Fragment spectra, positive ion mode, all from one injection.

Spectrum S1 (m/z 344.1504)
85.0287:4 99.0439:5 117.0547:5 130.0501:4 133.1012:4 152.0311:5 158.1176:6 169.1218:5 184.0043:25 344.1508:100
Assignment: Likely formula C14H27NO5S ([M+Na]+, ion C14H27NNaO5S+). Likely class: Carboxylic acids and derivatives. This ion alone may not settle the call. Confidence 0.91. RT 2.8 min.
Peak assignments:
  85.0287: C4H5O2+
  99.0439: C5H7O2+
  117.0547: C5H9O3+
  130.0501: C5H8NO3+
  133.1012: C10H13+
  152.0311: C5H7NNaO3+
  158.1176: C8H16NO2+
  169.1218: C10H17O2+
  184.0043: C5H7NNaO3S+
  344.1508: C14H27NNaO5S+ precursor

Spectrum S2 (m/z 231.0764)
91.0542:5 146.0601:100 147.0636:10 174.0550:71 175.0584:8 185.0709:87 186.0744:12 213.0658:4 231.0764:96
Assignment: Likely formula C12H10N2O3 ([M+H]+, ion C12H11N2O3+). Likely class: Carboxylic acids and derivatives. Confidence 0.99. RT 2.9 min.
Peak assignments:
  91.0542: C7H7+
  146.0601: C9H8NO+ loss of C3H3NO2
  174.0550: C10H8NO2+ loss of C2H3NO
  185.0709: C11H9N2O+ loss of CH2O2
  213.0658: C12H9N2O2+ loss of H2O
  231.0764: C12H11N2O3+ precursor
Structure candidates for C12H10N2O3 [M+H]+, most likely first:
  2-(quinoline-2-carbonylamino)acetic acid, O=C(O)CNC(=O)c1ccc2ccccc2n1 45%
  2-(isoquinoline-1-carbonylamino)acetic acid, O=C(O)CNC(=O)c1nccc2ccccc12 (in silico) 8%
  something else 47%

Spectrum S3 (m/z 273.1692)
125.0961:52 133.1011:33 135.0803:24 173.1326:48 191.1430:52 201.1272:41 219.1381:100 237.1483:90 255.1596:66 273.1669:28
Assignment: Likely formula C14H24O5 ([M+H]+, ion C14H25O5+). Confidence 0.81. RT 3.0 min.
Peak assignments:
  125.0961: C8H13O+
  133.1011: C10H13+
  135.0803: C9H11O+
  173.1326: C13H17+
  191.1430: C13H19O+ loss of CH6O4
  201.1272: C14H17O+ loss of H8O4
  219.1381: C14H19O2+ loss of 3 H2O
  237.1483: C14H21O3+ loss of 2 H2O
  255.1596: C14H23O4+ loss of H2O
  273.1669: C14H25O5+ precursor

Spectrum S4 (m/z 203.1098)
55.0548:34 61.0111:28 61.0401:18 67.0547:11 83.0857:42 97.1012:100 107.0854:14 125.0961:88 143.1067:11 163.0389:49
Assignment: The ion is C10H19O2S+. Confidence 0.98. RT 2.7 min.
Peak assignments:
  55.0548: C4H7+
  61.0111: C2H5S+
  67.0547: C5H7+
  83.0857: C6H11+
  97.1012: C7H13+
  107.0854: C8H11+ loss of C2H8O2S
  125.0961: C8H13O+ loss of C2H6OS
  143.1067: C8H15O2+ loss of C2H4S

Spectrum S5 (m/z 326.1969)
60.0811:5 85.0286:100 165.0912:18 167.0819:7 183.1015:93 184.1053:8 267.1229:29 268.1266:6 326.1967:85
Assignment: Level 3: CAR 10:3;O | C17H27NO5 | [M+H]+. RT 3.3 min.
Peak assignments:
  60.0811: C3H10N+
  85.0286: C4H5O2+
  165.0912: C10H13O2+
  183.1015: C10H15O3+
  267.1229: C14H19O5+ loss of C3H9N
  326.1967: C17H28NO5+ precursor

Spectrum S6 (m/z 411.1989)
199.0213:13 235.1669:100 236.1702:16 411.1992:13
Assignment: Likely formula C19H32O8 ([M+Na]+, ion C19H32NaO8+). Confidence 0.97. RT 3.1 min.
Peak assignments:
  199.0213: C6H8NaO6+
  235.1669: C13H24NaO2+
  411.1992: C19H32NaO8+ precursor

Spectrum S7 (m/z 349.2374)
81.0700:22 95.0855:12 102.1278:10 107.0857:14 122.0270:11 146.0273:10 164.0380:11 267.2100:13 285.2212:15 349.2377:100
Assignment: The ion is C21H33O4+. Confidence 1.00. RT 2.7 min.
Peak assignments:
  81.0700: C6H9+
  95.0855: C7H11+
  107.0857: C8H11+
  267.2100: C20H27+ loss of CH6O4
  285.2212: C20H29O+ loss of CH2O2 + H2O
  349.2377: C21H33O4+ precursor
Structure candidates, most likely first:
  Cortolone, CC12CCC(O)CC1CCC1C2C(=O)CC2(C)C1CCC2(O)C(O)CO as [M+H-H2O]+ 10%
  COC(=O)OC1CCC2C3CCC4=CC(O)CCC4(C)C3CCC12C as [M+H]+ 7%
  COC(=O)C1CC2OC23C2CCC4CC(O)CCC4(C)C2CCC13C as [M+H]+ 4%
  something else 79%

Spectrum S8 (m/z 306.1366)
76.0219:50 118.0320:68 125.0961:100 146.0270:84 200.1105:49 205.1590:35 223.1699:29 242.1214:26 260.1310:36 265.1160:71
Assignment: Likely formula C13H23NO5S ([M+H]+, ion C13H24NO5S+). Likely class: Carboxylic acids and derivatives. Confidence 0.92. RT 3.3 min.
Peak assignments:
  76.0219: C2H6NS+
  118.0320: C4H8NOS+
  125.0961: C8H13O+
  146.0270: C5H8NO2S+
  200.1105: C10H18NOS+
  242.1214: C12H20NO2S+ loss of CH2O2 + H2O
  260.1310: C12H22NO3S+ loss of CH2O2

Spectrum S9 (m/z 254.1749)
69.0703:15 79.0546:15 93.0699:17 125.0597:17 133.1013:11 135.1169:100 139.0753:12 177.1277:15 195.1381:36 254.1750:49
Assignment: The ion is C14H24NO3+. Confidence 0.99. RT 3.2 min.
Peak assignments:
  69.0703: C5H9+
  79.0546: C6H7+
  93.0699: C7H9+
  125.0597: C7H9O2+
  133.1013: C10H13+
  135.1169: C10H15+
  139.0753: C8H11O2+
  177.1277: C12H17O+ loss of C2H7NO2
  195.1381: C12H19O2+ loss of C2H5NO
  254.1750: C14H24NO3+ precursor

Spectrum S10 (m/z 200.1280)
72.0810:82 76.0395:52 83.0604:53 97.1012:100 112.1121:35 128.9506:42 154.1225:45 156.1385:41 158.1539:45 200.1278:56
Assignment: The ion is C10H18NO3+. Likely class: Carboxylic acids and derivatives. Confidence 1.00. RT 2.8 min.
Peak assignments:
  72.0810: C4H10N+
  76.0395: C2H6NO2+
  97.1012: C7H13+
  112.1121: C7H14N+ loss of C3H4O3
  154.1225: C9H16NO+ loss of CH2O2
  156.1385: C9H18NO+ loss of CO2
  200.1278: C10H18NO3+ precursor

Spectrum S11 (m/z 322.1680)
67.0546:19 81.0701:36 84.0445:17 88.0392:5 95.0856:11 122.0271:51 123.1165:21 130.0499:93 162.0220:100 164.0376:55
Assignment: Likely formula C14H27NO5S ([M+H]+, ion C14H28NO5S+). Likely class: Carboxylic acids and derivatives. Confidence 0.94. RT 2.8 min.
Peak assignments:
  67.0546: C5H7+
  81.0701: C6H9+
  84.0445: C4H6NO+
  88.0392: C3H6NO2+
  95.0856: C7H11+
  122.0271: C3H8NO2S+
  123.1165: C9H15+
  130.0499: C5H8NO3+
  162.0220: C5H8NO3S+
  164.0376: C5H10NO3S+
Structure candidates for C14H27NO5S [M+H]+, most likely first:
  CCCCCC(O)C(CCO)SCC(NC(C)=O)C(=O)O 21%
  something else 79%

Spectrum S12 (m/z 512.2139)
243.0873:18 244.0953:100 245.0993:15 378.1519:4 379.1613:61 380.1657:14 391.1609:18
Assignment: Unknown. RT 3.0 min.

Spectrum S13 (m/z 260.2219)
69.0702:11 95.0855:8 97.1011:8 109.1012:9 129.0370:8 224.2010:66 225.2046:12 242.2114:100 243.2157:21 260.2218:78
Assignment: Likely formula C14H29NO3 ([M+H]+, ion C14H30NO3+). Likely class: Fatty Acyls. Confidence 0.96. RT 2.9 min.
Peak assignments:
  69.0702: C5H9+
  95.0855: C7H11+
  97.1011: C7H13+
  109.1012: C8H13+
  224.2010: C14H26NO+ loss of 2 H2O
  242.2114: C14H28NO2+ loss of H2O
  260.2218: C14H30NO3+ precursor

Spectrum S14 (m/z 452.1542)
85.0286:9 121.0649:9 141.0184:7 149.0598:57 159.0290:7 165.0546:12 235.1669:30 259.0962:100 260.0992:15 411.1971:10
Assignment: Likely formula C21H22O10 ([M+NH4]+, ion C21H26NO10+). Confidence 0.95. RT 3.1 min.
Peak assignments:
  85.0286: C4H5O2+
  121.0649: C8H9O+
  141.0184: C6H5O4+
  149.0598: C9H9O2+
  159.0290: C6H7O5+
  165.0546: C9H9O3+
  259.0962: C15H15O4+
Structure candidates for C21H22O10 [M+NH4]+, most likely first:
  CC(C(=O)c1ccc(OC2OC(C(=O)O)C(O)C(O)C2O)cc1O)c1ccc(O)cc1 16%
  O=C(CCc1ccccc1O)c1cc(O)ccc1OC1OC(C(=O)O)C(O)C(O)C1O 5%
  O=C(CCc1ccccc1O)c1cc(OC2OC(C(=O)O)C(O)C(O)C2O)ccc1O 4%
  something else 75%

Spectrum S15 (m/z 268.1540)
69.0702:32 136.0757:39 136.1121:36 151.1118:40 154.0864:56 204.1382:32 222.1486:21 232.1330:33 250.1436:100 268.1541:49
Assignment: The ion is C14H22NO4+. Likely class: Carboxylic acids and derivatives. Confidence 1.00. RT 2.8 min.
Peak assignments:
  69.0702: C5H9+
  136.0757: C8H10NO+
  136.1121: C9H14N+
  151.1118: C10H15O+
  154.0864: C8H12NO2+
  204.1382: C13H18NO+ loss of CH2O2 + H2O
  222.1486: C13H20NO2+ loss of CH2O2
  232.1330: C14H18NO2+ loss of 2 H2O
  250.1436: C14H20NO3+ loss of H2O
  268.1541: C14H22NO4+ precursor

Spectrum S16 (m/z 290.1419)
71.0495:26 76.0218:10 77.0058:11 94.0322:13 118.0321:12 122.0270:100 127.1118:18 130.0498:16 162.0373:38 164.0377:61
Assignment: Likely formula C13H23NO4S ([M+H]+, ion C13H24NO4S+). Likely class: Carboxylic acids and derivatives. Confidence 0.92. RT 3.2 min.
Peak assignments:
  71.0495: C4H7O+
  76.0218: C2H6NS+
  77.0058: C2H5OS+
  94.0322: C2H8NOS+
  118.0321: C4H8NOS+
  122.0270: C3H8NO2S+
  127.1118: C8H15O+
  130.0498: C5H8NO3+
  164.0377: C5H10NO3S+

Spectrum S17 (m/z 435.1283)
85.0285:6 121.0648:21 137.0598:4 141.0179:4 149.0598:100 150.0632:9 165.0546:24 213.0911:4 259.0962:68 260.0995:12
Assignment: Likely formula C21H22O10 ([M+H]+, ion C21H23O10+). Confidence 0.95. RT 3.0 min.
Peak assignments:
  85.0285: C4H5O2+
  121.0648: C8H9O+
  137.0598: C8H9O2+
  141.0179: C6H5O4+
  149.0598: C9H9O2+
  165.0546: C9H9O3+
  213.0911: C14H13O2+
  259.0962: C15H15O4+
Structure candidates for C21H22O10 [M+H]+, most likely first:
  CC(C(=O)c1ccc(OC2OC(C(=O)O)C(O)C(O)C2O)cc1O)c1ccc(O)cc1 23%
  something else 77%

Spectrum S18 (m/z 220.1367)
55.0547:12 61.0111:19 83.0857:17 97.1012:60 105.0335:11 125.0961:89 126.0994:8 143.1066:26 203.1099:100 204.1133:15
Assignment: The ion is C10H22NO2S+. Likely class: Lactones. Confidence 0.96. RT 2.7 min.
Peak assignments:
  55.0547: C4H7+
  61.0111: C2H5S+
  83.0857: C6H11+
  97.1012: C7H13+
  125.0961: C8H13O+ loss of C2H9NOS
  143.1066: C8H15O2+ loss of C2H7NS
  203.1099: C10H19O2S+ loss of NH3

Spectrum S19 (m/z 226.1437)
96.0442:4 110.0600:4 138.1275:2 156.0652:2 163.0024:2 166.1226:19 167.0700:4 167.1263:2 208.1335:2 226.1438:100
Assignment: Likely formula C12H19NO3 ([M+H]+, ion C12H20NO3+). Confidence 0.85. RT 2.8 min.
Peak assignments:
  96.0442: C5H6NO+
  110.0600: C6H8NO+
  138.1275: C9H16N+ loss of C3H4O3
  156.0652: C7H10NO3+ loss of C5H10
  166.1226: C10H16NO+ loss of C2H4O2
  167.0700: C9H11O3+ loss of C3H9N
  208.1335: C12H18NO2+ loss of H2O
  226.1438: C12H20NO3+ precursor

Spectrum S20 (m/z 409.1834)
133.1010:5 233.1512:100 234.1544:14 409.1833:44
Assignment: Likely formula C19H30O8 ([M+Na]+, ion C19H30NaO8+). Confidence 0.95. RT 2.7 min.
Peak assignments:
  133.1010: C10H13+
  233.1512: C13H22NaO2+
  409.1833: C19H30NaO8+ precursor

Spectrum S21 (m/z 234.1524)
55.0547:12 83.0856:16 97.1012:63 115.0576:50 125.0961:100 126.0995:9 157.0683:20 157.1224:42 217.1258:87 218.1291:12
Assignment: Likely formula C11H20O2S ([M+NH4]+, ion C11H24NO2S+). Confidence 0.74. RT 3.1 min.
Peak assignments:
  55.0547: C4H7+
  83.0856: C6H11+
  97.1012: C7H13+
  115.0576: C6H11S+
  125.0961: C8H13O+
  157.0683: C8H13OS+ loss of C3H11NO
  157.1224: C9H17O2+ loss of C2H7NS
  217.1258: C11H21O2S+ loss of NH3

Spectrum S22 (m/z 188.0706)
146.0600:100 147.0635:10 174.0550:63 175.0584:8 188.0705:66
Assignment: The ion is C11H10NO2+. Confidence 1.00. RT 3.2 min.
Peak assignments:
  146.0600: C9H8NO+ loss of C2H2O
  174.0550: C10H8NO2+ loss of CH2
  188.0705: C11H10NO2+ precursor

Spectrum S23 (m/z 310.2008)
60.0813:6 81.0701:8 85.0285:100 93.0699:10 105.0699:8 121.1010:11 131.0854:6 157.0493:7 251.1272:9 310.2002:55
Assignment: acylcarnitine; CAR 10:3; C17H27NO4; [M+H]+. RT 3.0 min.
Peak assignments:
  60.0813: C3H10N+
  81.0701: C6H9+
  85.0285: C4H5O2+
  93.0699: C7H9+
  105.0699: C8H9+
  121.1010: C9H13+
  131.0854: C10H11+
  157.0493: C7H9O4+
  251.1272: C14H19O4+ loss of C3H9N
  310.2002: C17H28NO4+ precursor

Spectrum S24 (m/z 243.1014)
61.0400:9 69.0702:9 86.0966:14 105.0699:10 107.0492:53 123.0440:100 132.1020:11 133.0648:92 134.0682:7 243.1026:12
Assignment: [M+H]+ of Equol (C15H14O3); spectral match. Oc1ccc(C2COc3cc(O)ccc3C2)cc1. Class: Phenylpropanoids and polyketides > Isoflavonoids. RT 2.7 min.
Peak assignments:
  105.0699: C8H9+
  107.0492: C7H7O+ hydroxybenzyl
  123.0440: C7H7O2+
  133.0648: C9H9O+
  243.1026: C15H15O3+ precursor

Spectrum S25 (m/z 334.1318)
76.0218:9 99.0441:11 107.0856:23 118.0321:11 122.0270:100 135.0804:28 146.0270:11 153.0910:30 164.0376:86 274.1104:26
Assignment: Likely formula C14H23NO6S ([M+H]+, ion C14H24NO6S+). Likely class: Carboxylic acids and derivatives. Confidence 0.96. RT 3.2 min.
Peak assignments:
  76.0218: C2H6NS+
  99.0441: C5H7O2+
  107.0856: C8H11+
  118.0321: C4H8NOS+
  122.0270: C3H8NO2S+
  135.0804: C9H11O+
  146.0270: C5H8NO2S+
  153.0910: C9H13O2+
  164.0376: C5H10NO3S+
  274.1104: C12H20NO4S+ loss of C2H4O2
Structure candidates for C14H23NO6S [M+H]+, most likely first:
  CC(=O)NC(CSC1CC(=O)OC1CCCCCO)C(=O)O 8%
  CCCCC(O)C1OC(=O)CC1SCC(NC(C)=O)C(=O)O (in silico) 3%
  something else 89%

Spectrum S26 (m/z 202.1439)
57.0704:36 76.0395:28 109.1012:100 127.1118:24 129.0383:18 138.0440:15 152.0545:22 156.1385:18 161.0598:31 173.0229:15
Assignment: Likely formula C10H19NO3 ([M+H]+, ion C10H20NO3+). Likely class: Carboxylic acids and derivatives. Confidence 0.97. RT 3.0 min.
Peak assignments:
  57.0704: C4H9+
  76.0395: C2H6NO2+
  109.1012: C8H13+ loss of C2H7NO3
  127.1118: C8H15O+ loss of C2H5NO2
  156.1385: C9H18NO+ loss of CH2O2

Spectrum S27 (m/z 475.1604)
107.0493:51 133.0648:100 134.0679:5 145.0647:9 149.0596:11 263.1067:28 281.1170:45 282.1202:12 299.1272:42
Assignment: Likely formula C24H26O10 ([M+H]+, ion C24H27O10+). Likely class: Lignan glycosides. Confidence 0.98. RT 3.0 min.
Peak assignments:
  107.0493: C7H7O+
  133.0648: C9H9O+
  145.0647: C10H9O+
  149.0596: C9H9O2+
  263.1067: C18H15O2+
  281.1170: C18H17O3+
  299.1272: C18H19O4+
Structure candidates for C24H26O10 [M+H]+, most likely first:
  Enterolactone 3''-glucuronide, O=C1OCC(Cc2cccc(OC3OC(C(=O)O)C(O)C(O)C3O)c2)C1Cc1cccc(O)c1 36%
  Enterolactone 3'-glucuronide, O=C1OCC(Cc2cccc(O)c2)C1Cc1cccc(OC2OC(C(=O)O)C(O)C(O)C2O)c1 32%
  something else 32%

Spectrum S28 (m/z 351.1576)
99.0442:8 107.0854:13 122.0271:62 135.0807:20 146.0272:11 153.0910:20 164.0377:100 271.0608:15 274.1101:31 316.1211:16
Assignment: Likely formula C14H23NO6S ([M+NH4]+, ion C14H27N2O6S+). Likely class: Carboxylic acids and derivatives. Confidence 0.99. RT 3.2 min.
Peak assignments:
  99.0442: C5H7O2+
  107.0854: C8H11+
  122.0271: C3H8NO2S+
  135.0807: C9H11O+
  146.0272: C5H8NO2S+
  153.0910: C9H13O2+
  164.0377: C5H10NO3S+
  274.1101: C12H20NO4S+ loss of C2H7NO2
  316.1211: C14H22NO5S+ loss of H2O + NH3

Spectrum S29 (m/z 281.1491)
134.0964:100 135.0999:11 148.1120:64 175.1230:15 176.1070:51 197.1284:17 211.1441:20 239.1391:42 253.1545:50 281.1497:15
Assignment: The ion is C14H21N2O4+. Likely class: Carboxylic acids and derivatives. Confidence 0.98. RT 2.8 min.
Peak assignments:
  134.0964: C9H12N+
  148.1120: C10H14N+
  175.1230: C11H15N2+
  176.1070: C11H14NO+
  197.1284: C10H17N2O2+ loss of C4H4O2
  211.1441: C11H19N2O2+ loss of C3H2O2
  239.1391: C12H19N2O3+ loss of C2H2O
  253.1545: C13H21N2O3+ loss of CO
  281.1497: C14H21N2O4+ precursor

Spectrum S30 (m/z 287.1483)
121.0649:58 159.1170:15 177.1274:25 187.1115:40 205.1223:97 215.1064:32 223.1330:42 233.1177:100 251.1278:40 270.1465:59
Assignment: Likely formula C14H22O6 ([M+H]+, ion C14H23O6+). Confidence 0.90. RT 3.0 min.
Peak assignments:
  121.0649: C8H9O+
  159.1170: C12H15+
  177.1274: C12H17O+
  187.1115: C13H15O+
  205.1223: C13H17O2+ loss of CH6O4
  215.1064: C14H15O2+ loss of H8O4
  223.1330: C13H19O3+ loss of CH2O2 + H2O
  233.1177: C14H17O3+ loss of 3 H2O
  251.1278: C14H19O4+ loss of 2 H2O
  270.1465: C14H22O5+•

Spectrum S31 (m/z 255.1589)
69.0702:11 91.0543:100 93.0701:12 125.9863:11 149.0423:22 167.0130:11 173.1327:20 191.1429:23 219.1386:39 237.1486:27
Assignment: The ion is C14H23O4+. Confidence 0.99. RT 3.0 min.
Peak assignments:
  69.0702: C5H9+
  91.0543: C7H7+
  93.0701: C7H9+
  173.1327: C13H17+ loss of CH6O4
  191.1429: C13H19O+ loss of CH2O2 + H2O
  219.1386: C14H19O2+ loss of 2 H2O
  237.1486: C14H21O3+ loss of H2O

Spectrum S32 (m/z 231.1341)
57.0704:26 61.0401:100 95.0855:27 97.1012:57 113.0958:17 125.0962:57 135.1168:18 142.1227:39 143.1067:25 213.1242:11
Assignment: Likely formula C10H18N2O4 ([M+H]+, ion C10H19N2O4+). Confidence 0.93. RT 3.2 min.
Peak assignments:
  57.0704: C4H9+
  95.0855: C7H11+
  97.1012: C7H13+
  113.0958: C7H13O+
  125.0962: C8H13O+
  142.1227: C8H16NO+ loss of C2H3NO3
  143.1067: C8H15O2+ loss of C2H4N2O2
  213.1242: C10H17N2O3+ loss of H2O

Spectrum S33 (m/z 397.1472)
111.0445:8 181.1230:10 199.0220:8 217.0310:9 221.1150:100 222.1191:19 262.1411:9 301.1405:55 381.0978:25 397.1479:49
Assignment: Likely formula C17H26O9 ([M+Na]+, ion C17H26NaO9+). Confidence 0.94. RT 3.3 min.
Peak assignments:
  111.0445: C6H7O2+
  181.1230: C11H17O2+
  199.0220: C6H8NaO6+
  217.0310: C6H10NaO7+
  221.1150: C11H18NaO3+
  301.1405: C16H22NaO4+ loss of CH4O5
  397.1479: C17H26NaO9+ precursor

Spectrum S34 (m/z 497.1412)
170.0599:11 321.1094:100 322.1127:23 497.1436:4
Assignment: Likely formula C24H26O10 ([M+Na]+, ion C24H26NaO10+). Likely class: Lignan glycosides. This ion alone may not settle the call. Confidence 0.91. RT 2.9 min.
Peak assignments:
  321.1094: C18H18NaO4+
  497.1436: C24H26NaO10+ precursor

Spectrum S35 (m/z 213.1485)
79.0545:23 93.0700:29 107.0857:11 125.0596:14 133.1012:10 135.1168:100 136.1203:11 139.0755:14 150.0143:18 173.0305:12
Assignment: The ion is C12H21O3+. Confidence 1.00. RT 3.2 min.
Peak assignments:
  79.0545: C6H7+
  93.0700: C7H9+
  107.0857: C8H11+
  125.0596: C7H9O2+ loss of C5H12O
  133.1012: C10H13+ loss of C2H8O3
  135.1168: C10H15+ loss of C2H6O3
  139.0755: C8H11O2+ loss of C4H10O

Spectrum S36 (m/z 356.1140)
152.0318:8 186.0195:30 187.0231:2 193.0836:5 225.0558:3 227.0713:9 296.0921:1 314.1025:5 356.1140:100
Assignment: Likely formula C14H23NO6S ([M+Na]+, ion C14H23NNaO6S+). Likely class: Carboxylic acids and derivatives. Confidence 0.99. RT 3.2 min.
Peak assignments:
  152.0318: C5H7NNaO3+
  193.0836: C9H14NaO3+
  225.0558: C9H14NaO3S+
  227.0713: C9H16NaO3S+
  296.0921: C12H19NNaO4S+ loss of C2H4O2
  314.1025: C12H21NNaO5S+ loss of C2H2O
  356.1140: C14H23NNaO6S+ precursor

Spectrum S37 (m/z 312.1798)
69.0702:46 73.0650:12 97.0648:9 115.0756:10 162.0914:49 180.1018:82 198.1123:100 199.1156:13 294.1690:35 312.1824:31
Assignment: Ion C16H26NO5+; neutral C16H25NO5, RDBE 5; structure open. RT 2.8 min.
Peak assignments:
  69.0702: C5H9+
  73.0650: C4H9O+
  97.0648: C6H9O+
  115.0756: C6H11O2+
  162.0914: C10H12NO+
  180.1018: C10H14NO2+
  198.1123: C10H16NO3+
  294.1690: C16H24NO4+ loss of H2O
  312.1824: C16H26NO5+ precursor

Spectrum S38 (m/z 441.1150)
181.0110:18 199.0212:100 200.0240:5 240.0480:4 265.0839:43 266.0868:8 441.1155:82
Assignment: Likely formula C21H22O9 ([M+Na]+, ion C21H22NaO9+). Confidence 0.97. RT 2.7 min.
Peak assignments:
  181.0110: C6H6NaO5+
  199.0212: C6H8NaO6+
  265.0839: C15H14NaO3+
  441.1155: C21H22NaO9+ precursor
Structure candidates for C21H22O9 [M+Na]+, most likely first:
  Equol 4'-O-glucuronide, O=C(O)C1OC(Oc2ccc(C3COc4cc(O)ccc4C3)cc2)C(O)C(O)C1O 12%
  Equol 7-O-glucuronide, O=C(O)C1OC(Oc2ccc3c(c2)OCC(c2ccc(O)cc2)C3)C(O)C(O)C1O 10%
  something else 78%

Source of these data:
Organism or sample type: Rattus norvegicus
Mass spectrometer: Q Exactive
Preparation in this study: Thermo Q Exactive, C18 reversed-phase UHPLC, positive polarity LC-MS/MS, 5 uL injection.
Study design: Rat plasma and urine were profiled by untargeted LC-MS/MS to study gut microbiome metabolites that are cleared by renal organic anion transporters. The runs include plasma and urine samples from rats, blanks, standard mixes, resuspension solvent and wash runs.
Material: urine
Method: C18 RP-UHPLC, Q Exactive, positive mode
Keywords: Urine, Plasma, metabolomics
